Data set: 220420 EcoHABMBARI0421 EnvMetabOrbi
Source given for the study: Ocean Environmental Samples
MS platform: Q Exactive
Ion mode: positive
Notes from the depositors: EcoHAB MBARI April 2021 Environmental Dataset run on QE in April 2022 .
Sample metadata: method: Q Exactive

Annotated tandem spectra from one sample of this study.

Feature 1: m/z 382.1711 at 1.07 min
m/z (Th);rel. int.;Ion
84.0445;95;C4H6NO+
88.1123;188;C5H14N+
96.0444;100;C5H6NO+
97.0285;59;C5H5O2+
98.0602;135;C5H8NO+
104.1069;92;C5H14NO+
111.0445;78;C6H7O2+
126.0551;445;C6H8NO2+
138.0551;1000;C7H8NO2+
144.0657;477;C6H10NO3+
156.0770;63;
168.0658;318;C8H10NO3+
186.0762;577;C8H12NO4+ loss of C7H16O6
204.0869;544;C8H14NO5+ loss of C7H14O5
364.1066;145;
364.1515;102;
365.0908;114;
365.1365;139;
Likely formula C15H27NO10 ([M+H]+, ion C15H28NO10+). Likely class: Organooxygen compounds.

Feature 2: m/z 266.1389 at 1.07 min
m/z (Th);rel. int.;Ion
88.1123;44;C5H14N+ loss of C9H6O4
111.0442;19;C6H7O2+ loss of C8H13NO2
127.0391;19;C6H7O3+ loss of C8H13NO
133.0648;19;C9H9O+ loss of C5H11NO3
181.0862;20;C10H13O3+ loss of C4H7NO
194.1183;19;C11H16NO2+ loss of C3H4O2
204.1024;18;C12H14NO2+ loss of C2H6O2
206.0816;18;C11H12NO3+ loss of C3H8O
206.1165;27;
220.0974;21;C12H14NO3+ loss of C2H6O
220.1338;20;C13H18NO2+ loss of CH2O2
221.0914;23;
230.1178;18;C14H16NO2+ loss of 2 H2O
231.0851;20;
248.0884;43;
248.1292;46;C14H18NO3+ loss of H2O
249.1243;27;
266.1396;1000;C14H20NO4+ precursor
Composition C14H20NO4+; not identified further.

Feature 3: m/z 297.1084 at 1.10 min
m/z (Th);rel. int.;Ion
120.0810;204;C8H10N+ loss of C5H7NO6
207.1134;99;C11H15N2O2+ loss of C2H2O4
208.0969;89;C11H14NO3+ loss of C2H3NO3
223.1074;94;C11H15N2O3+ loss of C2H2O3
225.1360;120;
233.0933;135;C12H13N2O3+ loss of CH2O2 + H2O
234.0762;117;C12H12NO4+ loss of CH5NO2
235.1081;205;C12H15N2O3+ loss of CH2O3
237.0878;87;C11H13N2O4+ loss of C2H4O2
251.1033;294;C12H15N2O4+ loss of CH2O2
251.1398;88;
261.0899;135;
261.1228;152;
279.0980;663;C13H15N2O5+ loss of H2O
279.1343;393;
280.0811;151;C13H14NO6+ loss of NH3
280.1223;153;
297.1088;1000;C13H17N2O6+ precursor
Composition C13H17N2O6+; not identified further.

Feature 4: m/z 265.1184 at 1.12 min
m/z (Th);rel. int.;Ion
83.0493;32;C5H7O+ loss of C8H10N2O3
84.0445;18;C4H6NO+ loss of C9H11NO3
85.0286;22;C4H5O2+ loss of C9H12N2O2
110.0601;18;C6H8NO+ loss of C7H9NO3
111.0443;43;C6H7O2+ loss of C7H10N2O2
126.0550;56;C6H8NO2+ loss of C7H9NO2
128.0708;44;C6H10NO2+ loss of C7H7NO2
170.0814;105;C8H12NO3+ loss of C5H5NO
188.0920;121;C8H14NO4+ loss of C5H3N
202.1074;19;
219.1147;36;
220.1179;35;
221.1283;27;C12H17N2O2+ loss of CO2
230.0821;26;C13H12NO3+ loss of H2O + NH3
247.0710;20;
247.1084;200;C13H15N2O3+ loss of H2O
248.0927;30;C13H14NO4+ loss of NH3
265.1195;1000;C13H17N2O4+ precursor
Composition C13H17N2O4+; not identified further.

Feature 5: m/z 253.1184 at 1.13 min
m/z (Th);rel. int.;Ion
95.0492;40;C6H7O+ loss of C6H10N2O3
99.0443;36;C5H7O2+ loss of C7H10N2O2
103.0394;46;C4H7O3+ loss of C8H10N2O
109.0650;35;C7H9O+ loss of C5H8N2O3
120.0809;410;C8H10N+ loss of C4H7NO4
136.0761;74;C8H10NO+ loss of C4H7NO3
141.0548;42;C7H9O3+ loss of C5H8N2O
155.0704;53;C8H11O3+ loss of C4H6N2O
165.0549;49;C9H9O3+ loss of C3H8N2O
182.0814;88;C9H12NO3+ loss of C3H5NO
193.0980;45;C10H13N2O2+ loss of C2H4O2
197.1176;52;C11H17O3+ loss of CN2O
207.1143;55;
208.0970;38;C11H14NO3+ loss of CH3NO
235.0740;44;
235.1084;204;C12H15N2O3+ loss of H2O
236.0900;51;
253.1192;1000;C12H17N2O4+ precursor
Likely formula C12H16N2O4 ([M+H]+, ion C12H17N2O4+).

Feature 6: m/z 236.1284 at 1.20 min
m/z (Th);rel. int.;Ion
97.0286;16;C5H5O2+ loss of C8H13NO
110.0601;14;C6H8NO+ loss of C7H10O2
111.0438;21;C6H7O2+ loss of C7H11NO
113.0593;17;C6H9O2+ loss of C7H9NO
126.0549;14;C6H8NO2+ loss of C7H10O
141.0545;26;C7H9O3+ loss of C6H9N
146.0810;14;C6H12NO3+ loss of C7H6
162.0911;15;C10H12NO+ loss of C3H6O2
168.0655;16;C8H10NO3+ loss of C5H8
176.1068;22;C11H14NO+ loss of C2H4O2
190.0860;19;C11H12NO2+ loss of C2H6O
190.1227;19;C12H16NO+ loss of CH2O2
192.1017;26;C11H14NO2+ loss of C2H4O
201.0756;30;
204.0865;16;
218.0812;45;
218.1180;71;C13H16NO2+ loss of H2O
236.1281;1000;C13H18NO3+ precursor
Composition C13H18NO3+; not identified further.

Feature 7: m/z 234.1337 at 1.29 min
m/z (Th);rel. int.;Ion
83.0493;447;C5H7O+ loss of C5H13NO4
97.0649;210;C6H9O+ loss of C4H11NO4
99.0441;627;C5H7O2+ loss of C5H13NO3
101.0598;637;C5H9O2+ loss of C5H11NO3
111.0441;467;C6H7O2+ loss of C4H13NO3
125.0598;398;C7H9O2+ loss of C3H11NO3
126.0916;277;C7H12NO+ loss of C3H8O4
128.0705;216;C6H10NO2+ loss of C4H10O3
142.0864;317;C7H12NO2+ loss of C3H8O3
144.1021;482;C7H14NO2+ loss of C3H6O3
152.0710;194;C8H10NO2+ loss of C2H10O3
155.0704;315;C8H11O3+ loss of C2H9NO2
172.0971;1000;C8H14NO3+ loss of C2H6O2
173.0812;310;C8H13O4+ loss of C2H7NO
184.0973;226;C9H14NO3+ loss of CH6O2
202.1077;395;C9H16NO4+ loss of CH4O
202.1439;198;
217.1079;615;C10H17O5+ loss of NH3
Composition C10H20NO5+; not identified further.

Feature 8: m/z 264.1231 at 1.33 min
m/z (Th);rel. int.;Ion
83.0493;79;C5H7O+ loss of C9H11NO3
85.0286;43;C4H5O2+ loss of C10H13NO2
86.0603;28;C4H8NO+ loss of C10H10O3
104.0707;62;C4H10NO2+ loss of C10H8O2
110.0601;27;C6H8NO+ loss of C8H10O3
111.0442;93;C6H7O2+ loss of C8H11NO2
128.0707;44;C6H10NO2+ loss of C8H8O2
129.0548;39;C6H9O3+ loss of C8H9NO
144.0657;439;C6H10NO3+ loss of C8H8O
190.0711;50;
204.1018;22;C12H14NO2+ loss of C2H4O2
214.1066;34;
218.0816;26;C12H12NO3+ loss of C2H6O
218.1168;30;
232.1178;70;
246.1124;67;C14H16NO3+ loss of H2O
247.1077;28;
264.1238;1000;C14H18NO4+ precursor
Composition C14H18NO4+; not identified further.

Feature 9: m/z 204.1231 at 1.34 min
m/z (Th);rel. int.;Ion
83.0493;293;C5H7O+ loss of C4H11NO3
85.0286;357;C4H5O2+ loss of C5H13NO2
97.0649;308;C6H9O+ loss of C3H9NO3
110.0964;164;C7H12N+ loss of C2H6O4
112.0757;176;C6H10NO+ loss of C3H8O3
112.1123;164;C7H14N+ loss of C2H4O4
114.0914;207;C6H12NO+ loss of C3H6O3
126.0549;160;C6H8NO2+ loss of C3H10O2
126.0914;808;C7H12NO+ loss of C2H6O3
140.0707;347;C7H10NO2+ loss of C2H8O2
144.0656;465;C6H10NO3+ loss of C3H8O
154.0864;517;C8H12NO2+ loss of CH6O2
158.1177;792;C8H16NO2+ loss of CH2O2
162.0334;536;
163.0172;236;
172.0967;159;C8H14NO3+ loss of CH4O
186.1131;241;C9H16NO3+ loss of H2O
204.1224;1000;C9H18NO4+ precursor
Composition C9H18NO4+; not identified further.

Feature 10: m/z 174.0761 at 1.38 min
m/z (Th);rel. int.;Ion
86.0602;146;C4H8NO+ loss of C3H4O3
88.0759;91;C4H10NO+ loss of C3H2O3
96.0445;184;C5H6NO+ loss of C2H6O3
100.0394;343;C4H6NO2+ loss of C3H6O2
102.0551;47;C4H8NO2+ loss of C3H4O2
111.0441;72;C6H7O2+ loss of CH5NO2
114.0551;280;C5H8NO2+ loss of C2H4O2
128.0707;687;C6H10NO2+ loss of CH2O2
132.0657;1000;C5H10NO3+ loss of C2H2O
142.0500;318;C6H8NO3+ loss of CH4O
156.0656;235;C7H10NO3+ loss of H2O
156.1019;56;
174.0763;170;C7H12NO4+ precursor
Composition C7H12NO4+; not identified further.

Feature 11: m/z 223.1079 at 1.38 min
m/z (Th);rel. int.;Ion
75.0442;29;C3H7O2+ loss of C8H8N2O
113.0599;24;C6H9O2+ loss of C5H6N2O
120.0810;46;C8H10N+ loss of C3H5NO3
136.0752;33;C8H10NO+ loss of C3H5NO2
140.0706;24;C7H10NO2+ loss of C4H5NO
149.0235;303;C8H5O3+ loss of C3H10N2
151.0872;52;C8H11N2O+ loss of C3H4O2
163.0872;51;C9H11N2O+ loss of C2H4O2
164.0703;22;C9H10NO2+ loss of C2H5NO
177.0540;75;C10H9O3+ loss of CH6N2
177.1026;100;C10H13N2O+ loss of CH2O2
178.0862;29;C10H12NO2+ loss of CH3NO
179.0816;99;C9H11N2O2+ loss of C2H4O
205.0622;43;
205.0976;252;C11H13N2O2+ loss of H2O
205.1342;24;
206.0815;49;C11H12NO3+ loss of NH3
223.1080;1000;C11H15N2O3+ precursor
Composition C11H15N2O3+; not identified further.

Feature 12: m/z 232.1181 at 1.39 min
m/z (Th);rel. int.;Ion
85.0286;1000;C4H5O2+ loss of C6H13NO3
98.0602;73;C5H8NO+ loss of C5H10O4
99.0442;198;C5H7O2+ loss of C5H11NO3
111.0442;50;C6H7O2+ loss of C4H11NO3
113.0598;49;C6H9O2+ loss of C4H9NO3
126.0549;62;C6H8NO2+ loss of C4H10O3
128.0706;41;C6H10NO2+ loss of C4H8O3
138.0553;93;C7H8NO2+ loss of C3H10O3
140.0707;107;C7H10NO2+ loss of C3H8O3
151.0752;67;C9H11O2+ loss of CH7NO3
158.0812;44;C7H12NO3+ loss of C3H6O2
172.0971;45;C8H14NO3+ loss of C2H4O2
173.0810;178;C8H13O4+ loss of C2H5NO
182.0811;51;C9H12NO3+ loss of CH6O2
197.0815;78;C10H13O4+ loss of H2O + NH3
214.1072;61;C10H16NO4+ loss of H2O
215.0932;54;
232.1154;148;
Composition C10H18NO5+; not identified further.

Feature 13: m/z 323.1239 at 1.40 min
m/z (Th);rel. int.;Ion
85.0285;35;C4H5O2+
111.0442;51;C6H7O2+
138.0549;47;C7H8NO2+ loss of C8H11NO4
188.1080;33;C12H14NO+ loss of C3H5NO5
259.1073;55;C14H15N2O3+ loss of CH2O2 + H2O
261.1233;81;C14H17N2O3+ loss of CH2O3
277.1182;103;C14H17N2O4+ loss of CH2O2
278.1052;47;
279.0991;32;
279.1342;40;C14H19N2O4+ loss of CO2
287.1038;77;C15H15N2O4+ loss of 2 H2O
291.1004;39;
305.0764;54;
305.1136;344;C15H17N2O5+ loss of H2O
305.1488;71;
306.0998;67;
306.1429;50;
323.1245;1000;C15H19N2O6+ precursor
Composition C15H19N2O6+; not identified further.

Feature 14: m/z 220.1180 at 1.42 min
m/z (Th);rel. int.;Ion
83.0494;189;C5H7O+ loss of C4H11NO4
84.0446;165;C4H6NO+ loss of C5H12O4
90.0551;520;C3H8NO2+ loss of C6H10O3
97.0649;113;C6H9O+ loss of C3H9NO4
101.0598;113;C5H9O2+ loss of C4H9NO3
110.0603;213;C6H8NO+ loss of C3H10O4
111.0441;455;C6H7O2+ loss of C3H11NO3
112.0757;143;C6H10NO+ loss of C3H8O4
113.0598;137;C6H9O2+ loss of C3H9NO3
124.0759;145;C7H10NO+ loss of C2H8O4
126.0552;299;C6H8NO2+ loss of C3H10O3
128.0707;778;C6H10NO2+ loss of C3H8O3
152.0708;140;C8H10NO2+ loss of CH8O3
170.0814;1000;C8H12NO3+ loss of CH6O2
184.0969;154;C9H14NO3+ loss of 2 H2O
188.0922;313;C8H14NO4+ loss of CH4O
202.1069;207;C9H16NO4+ loss of H2O
205.1589;248;
Composition C9H18NO5+; not identified further. Likely class: Organooxygen compounds.

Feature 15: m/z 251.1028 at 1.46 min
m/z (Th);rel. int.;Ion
118.9895;45;
128.0706;34;C6H10NO2+ loss of C6H5NO2
146.0602;63;C9H8NO+ loss of C3H7NO3
146.0814;41;C6H12NO3+ loss of C6H3NO
156.0657;55;C7H10NO3+ loss of C5H5NO
161.1073;43;C10H13N2+ loss of C2H2O4
174.0764;60;C7H12NO4+ loss of C5H3N
188.0916;52;
189.0319;69;
189.1022;55;C11H13N2O+ loss of CH2O3
190.0859;25;C11H12NO2+ loss of CH3NO2
205.0989;43;
206.1181;28;
207.1131;71;C11H15N2O2+ loss of CO2
233.0928;203;C12H13N2O3+ loss of H2O
233.1291;108;
234.0766;38;C12H12NO4+ loss of NH3
251.1032;1000;C12H15N2O4+ precursor
Composition C12H15N2O4+; not identified further.

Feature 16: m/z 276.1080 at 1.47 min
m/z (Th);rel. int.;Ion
84.0446;41;C4H6NO+ loss of C7H12O6
96.0445;55;C5H6NO+ loss of C6H12O6
98.0602;57;C5H8NO+ loss of C6H10O6
126.0551;152;C6H8NO2+ loss of C5H10O5
138.0551;1000;C7H8NO2+ loss of C4H10O5
144.0657;193;C6H10NO3+ loss of C5H8O4
168.0657;165;C8H10NO3+ loss of C3H8O4
186.0764;108;C8H12NO4+ loss of C3H6O3
Composition C11H18NO7+; not identified further.

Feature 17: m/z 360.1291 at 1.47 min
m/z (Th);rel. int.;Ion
86.0966;207;
120.0810;726;
163.0755;215;C10H11O2+ loss of C5H11NO7
166.0863;595;C9H12NO2+ loss of C6H10O7
189.0910;188;C12H13O2+ loss of C3H9NO7
195.1225;236;
217.0863;222;C13H13O3+ loss of C2H9NO6
233.0807;326;C13H13O4+ loss of C2H9NO5
261.0762;460;C14H13O5+ loss of CH9NO4
279.0869;557;C14H15O6+ loss of CH7NO3
289.0718;263;C15H13O6+ loss of H9NO3
297.0987;281;
307.0820;761;C15H15O7+ loss of 2 H2O + NH3
307.1183;323;
325.0929;1000;C15H17O8+ loss of H2O + NH3
325.1288;247;
342.1153;190;
343.1048;684;
Composition C15H22NO9+; not identified further.

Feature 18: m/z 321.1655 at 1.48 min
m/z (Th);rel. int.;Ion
98.0604;40;C5H8NO+
126.0550;136;C6H8NO2+ loss of C7H17NO5
138.0550;1000;C7H8NO2+ loss of C6H17NO5
144.0656;181;C6H10NO3+ loss of C7H15NO4
168.0655;289;C8H10NO3+ loss of C5H15NO4
186.0762;339;C8H12NO4+ loss of C5H13NO3
276.1077;417;C11H18NO7+ loss of C2H7N
303.0975;54;
303.1338;59;
Composition C13H25N2O7+; not identified further.

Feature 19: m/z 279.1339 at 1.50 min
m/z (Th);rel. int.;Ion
85.0286;26;C4H5O2+ loss of C10H14N2O2
99.0441;37;C5H7O2+ loss of C9H12N2O2
101.0600;30;C5H9O2+ loss of C9H10N2O2
104.0528;30;
125.0597;28;C7H9O2+ loss of C7H10N2O2
133.0317;36;
140.0708;25;C7H10NO2+ loss of C7H9NO2
149.0235;282;C8H5O3+ loss of C6H14N2O
150.0586;54;
184.0970;25;C9H14NO3+ loss of C5H5NO
202.1073;70;C9H16NO4+ loss of C5H3N
217.0981;24;C12H13N2O2+ loss of C2H6O2
233.1297;32;C13H17N2O2+ loss of CH2O2
235.1084;34;C12H15N2O3+ loss of C2H4O
261.0899;59;
261.1238;147;C14H17N2O3+ loss of H2O
262.1086;43;C14H16NO4+ loss of NH3
279.1353;1000;C14H19N2O4+ precursor
Composition C14H19N2O4+; not identified further.

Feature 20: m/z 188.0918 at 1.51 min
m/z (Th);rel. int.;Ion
83.0494;81;C5H7O+ loss of C3H7NO3
84.0446;173;C4H6NO+ loss of C4H8O3
86.0602;161;C4H8NO+ loss of C4H6O3
96.0445;125;C5H6NO+ loss of C3H8O3
98.0602;44;C5H8NO+ loss of C3H6O3
110.0602;73;C6H8NO+ loss of C2H6O3
111.0442;222;C6H7O2+ loss of C2H7NO2
114.0551;294;C5H8NO2+ loss of C3H6O2
126.0551;215;C6H8NO2+ loss of C2H6O2
128.0707;1000;C6H10NO2+ loss of C2H4O2
142.0863;44;C7H12NO2+ loss of CH2O2
146.0813;560;C6H12NO3+ loss of C2H2O
156.0657;311;C7H10NO3+ loss of CH4O
170.0813;168;C8H12NO3+ loss of H2O
188.0918;155;C8H14NO4+ precursor
Composition C8H14NO4+; not identified further. Possibly formed in the source.

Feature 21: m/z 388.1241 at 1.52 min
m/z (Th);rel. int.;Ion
86.0966;125;C5H12N+
104.1071;84;C5H14NO+
120.0809;232;C8H10N+
124.9999;48;
166.0864;179;C9H12NO2+
173.0811;79;C8H13O4+
184.0735;1000;C9H12O4+•
289.0708;58;C15H13O6+ loss of CH9NO4
307.0822;82;C15H15O7+ loss of CH7NO3
307.1185;43;
317.1032;46;
325.0938;74;
335.0761;89;C16H15O8+ loss of 2 H2O + NH3
335.1133;81;
353.0853;135;
353.1309;63;
356.1483;97;
371.0945;81;
Level 4: C16H22NO10+.

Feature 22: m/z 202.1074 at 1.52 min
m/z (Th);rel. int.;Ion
83.0494;428;C5H7O+ loss of C4H9NO3
84.0446;394;C4H6NO+ loss of C5H10O3
86.0603;385;C4H8NO+ loss of C5H8O3
98.0602;479;C5H8NO+ loss of C4H8O3
99.0441;510;C5H7O2+ loss of C4H9NO2
100.0759;294;C5H10NO+ loss of C4H6O3
110.0601;427;C6H8NO+ loss of C3H8O3
111.0442;440;C6H7O2+ loss of C3H9NO2
124.0758;485;C7H10NO+ loss of C2H6O3
125.0599;558;C7H9O2+ loss of C2H7NO2
126.0551;349;C6H8NO2+ loss of C3H8O2
128.0708;464;C6H10NO2+ loss of C3H6O2
140.0705;458;C7H10NO2+ loss of C2H6O2
142.0864;700;C7H12NO2+ loss of C2H4O2
152.0708;296;C8H10NO2+ loss of CH6O2
170.0815;463;C8H12NO3+ loss of CH4O
184.0970;610;C9H14NO3+ loss of H2O
202.1069;1000;C9H16NO4+ precursor
Formula only (level 4): ion C9H16NO4+; adduct uncertain.

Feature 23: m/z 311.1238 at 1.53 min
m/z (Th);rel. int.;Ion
86.0966;89;C5H12N+
124.0758;83;C7H10NO+ loss of C7H9NO5
126.0551;72;C6H8NO2+ loss of C8H11NO4
136.0758;123;C8H10NO+ loss of C6H9NO5
204.1024;67;C12H14NO2+ loss of C2H5NO4
232.0967;69;C13H14NO3+ loss of CH5NO3
247.1093;114;
248.0910;92;
249.1248;95;
265.1182;192;C13H17N2O4+ loss of CH2O2
266.1032;76;C13H16NO5+ loss of CH3NO
275.1042;181;
276.0868;78;C14H14NO5+ loss of H2O + NH3
293.1136;587;C14H17N2O5+ loss of H2O
293.1496;100;
294.0979;206;C14H16NO6+ loss of NH3
294.1367;71;
311.1242;1000;C14H19N2O6+ precursor
Likely formula C14H18N2O6 ([M+H]+, ion C14H19N2O6+).

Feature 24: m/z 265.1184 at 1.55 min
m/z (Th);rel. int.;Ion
84.0444;28;C4H6NO+ loss of C9H11NO3
107.0855;33;C8H11+ loss of C5H6N2O4
111.0444;52;C6H7O2+ loss of C7H10N2O2
126.0552;100;C6H8NO2+ loss of C7H9NO2
128.0707;29;C6H10NO2+ loss of C7H7NO2
162.0912;26;C10H12NO+ loss of C3H5NO3
170.0814;109;C8H12NO3+ loss of C5H5NO
188.0920;194;C8H14NO4+ loss of C5H3N
191.1185;31;C11H15N2O+ loss of C2H2O3
219.1136;72;C12H15N2O2+ loss of CH2O2
220.0998;33;
220.1178;33;
221.1292;28;C12H17N2O2+ loss of CO2
237.1242;33;C12H17N2O3+ loss of CO
247.1085;184;C13H15N2O3+ loss of H2O
247.1449;30;
248.0910;37;
265.1195;1000;C13H17N2O4+ precursor
Composition C13H17N2O4+; not identified further.

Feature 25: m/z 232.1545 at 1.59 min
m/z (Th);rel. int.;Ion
85.0286;1000;C4H5O2+ loss of C7H17NO2
99.0442;179;C5H7O2+ loss of C6H15NO2
151.0757;71;C9H11O2+ loss of C2H11NO2
173.0811;200;C8H13O4+ loss of C3H9N
179.0706;44;
197.0809;74;
215.0910;49;
232.1549;485;C11H22NO4+ precursor
Level 3: CAR 4:0 | C11H21NO4 | [M+H]+.

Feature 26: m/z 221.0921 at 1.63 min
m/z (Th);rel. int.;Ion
130.0652;172;C9H8N+ loss of C2H5NO3
132.0446;68;C8H6NO+ loss of C3H7NO2
157.0761;68;C10H9N2+ loss of CH2O2 + H2O
158.0603;320;C10H8NO+ loss of CH5NO2
175.0868;1000;C10H11N2O+ loss of CH2O2
203.0820;98;C11H11N2O2+ loss of H2O
204.0659;47;C11H10NO3+ loss of NH3
221.0928;480;C11H13N2O3+ precursor
Composition C11H13N2O3+; not identified further.

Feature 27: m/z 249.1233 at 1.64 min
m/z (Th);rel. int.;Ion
81.0701;27;C6H9+ loss of C7H8N2O3
104.1071;28;
109.0646;40;C7H9O+ loss of C6H8N2O2
137.0598;88;C8H9O2+ loss of C5H8N2O
144.0653;28;C6H10NO3+ loss of C7H7N
144.0809;51;C10H10N+ loss of C3H7NO3
158.0965;83;C11H12N+ loss of C2H5NO3
172.0991;85;C11H12N2+•
187.1232;329;C12H15N2+ loss of CH2O3
202.0865;73;C12H12NO2+ loss of CH5NO
203.1195;27;
213.1025;61;C13H13N2O+ loss of 2 H2O
230.9458;25;
231.0767;25;
231.1135;184;C13H15N2O2+ loss of H2O
231.1504;27;
232.1338;33;
249.1236;1000;C13H17N2O3+ precursor
Composition C13H17N2O3+; not identified further.

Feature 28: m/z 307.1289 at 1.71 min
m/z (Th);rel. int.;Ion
83.0494;18;C5H7O+
111.0440;21;C6H7O2+ loss of C9H12N2O3
121.0648;18;C8H9O+ loss of C7H10N2O4
125.0598;21;C7H9O2+ loss of C8H10N2O3
174.0914;17;C11H12NO+ loss of C4H7NO4
229.0972;20;C13H13N2O2+ loss of C2H6O3
230.1036;24;
243.1127;23;C14H15N2O2+ loss of CH2O2 + H2O
244.0966;18;C14H14NO3+ loss of CH5NO2
245.1285;52;C14H17N2O2+ loss of CH2O3
261.1233;48;C14H17N2O3+ loss of CH2O2
262.1288;29;
263.1390;24;C14H19N2O3+ loss of CO2
289.0825;32;
289.1185;199;C15H17N2O4+ loss of H2O
289.1522;26;
290.1010;18;
307.1301;1000;C15H19N2O5+ precursor
Composition C15H19N2O5+; not identified further.

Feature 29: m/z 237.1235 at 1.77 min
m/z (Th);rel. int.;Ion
87.0443;23;C4H7O2+ loss of C8H10N2O
93.0700;23;C7H9+ loss of C5H8N2O3
95.0492;23;C6H7O+ loss of C6H10N2O2
120.0810;334;C8H10N+ loss of C4H7NO3
138.0550;35;C7H8NO2+ loss of C5H9NO
146.0604;56;C9H8NO+ loss of C3H9NO2
164.0706;85;C9H10NO2+ loss of C3H7NO
175.1225;23;C11H15N2+ loss of CH2O3
176.1075;24;C11H14NO+ loss of CH3NO2
177.0909;24;C11H13O2+ loss of CH4N2O
191.0824;42;C10H11N2O2+ loss of C2H6O
191.1192;40;
192.1018;45;C11H14NO2+ loss of CH3NO
205.0976;54;C11H13N2O2+ loss of CH4O
219.0801;52;
219.1129;182;C12H15N2O2+ loss of H2O
220.0966;68;C12H14NO3+ loss of NH3
237.1240;1000;C12H17N2O3+ precursor
Composition C12H17N2O3+; not identified further.
